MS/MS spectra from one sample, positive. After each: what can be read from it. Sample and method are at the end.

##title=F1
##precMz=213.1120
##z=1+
93.070 / 15 C7H9+ | 95.049 / 23 | 107.085 / 17 C8H11+ | 117.070 / 23 C9H9+ (C2H8O4 lost)
131.085 / 23 C10H11+ (CH6O4 lost) | 149.096 / 23 C10H13O+ (CH2O2 + H2O lost) | 159.080 / 31 C11H11O+ (3 H2O lost) | 177.091 / 100 C11H13O2+ (2 H2O lost)
195.101 / 29 C11H15O3+ (H2O lost) | 213.112 / 25 C11H17O4+ (precursor)
END
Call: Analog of 5,8-Dihydroxy-3,5,8-trimethyl-4a,5,6,7,7a,8,9,9a-octahydroazuleno[6,5-b]furan-2(4H)-one (CC1=C2CC3C(CCC3(C)O)C(C)(O)CC2OC1=O); mass difference -54.0470, -C4H6. That gives C11H16O4 ([M+H]+). The scaffold is a hypothesis. RT 3.6 min.

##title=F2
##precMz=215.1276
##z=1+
67.054 / 28 | 81.070 / 16 C6H9+ | 91.054 / 36 C7H7+ | 105.070 / 24 C8H9+
107.085 / 20 C8H11+ | 109.101 / 37 C8H13+ | 133.101 / 100 C10H13+ (CH6O4 lost) | 151.112 / 46 C10H15O+ (CH2O2 + H2O lost)
161.096 / 20 | 215.127 / 93 C11H19O4+ (precursor)
END
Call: C11H18O4, [M+H]+: 2-Undecenedioic acid or an isomer (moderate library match). O=C(O)C=CCCCCCCCC(=O)O Shorthand FA 11:2;O2. RT 4.2 min.

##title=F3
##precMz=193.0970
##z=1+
91.066 / 3 | 130.065 / 16 C9H8N+ (CH5NO2 lost) | 158.060 / 18 C10H8NO+ (H2O + NH3 lost) | 163.059 / 3
176.070 / 100 C10H10NO2+ (NH3 lost)
END
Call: Composition C10H13N2O2+; not identified further. RT 1.1 min.
Structure candidates for C10H12N2O2 [M+H]+, most likely first: 0.11 5,6-Dihydroxytryptamine, NCCc1c[nH]c2cc(O)c(O)cc12; 0.89 none of these

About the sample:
Sample origin: Mus musculus
Mass spectrometer: Q Exactive
Sample metadata: genotype: wild type; material: blood serum; extract: 70% methanol
Title: BAAT knockout mouse metabolome
Repository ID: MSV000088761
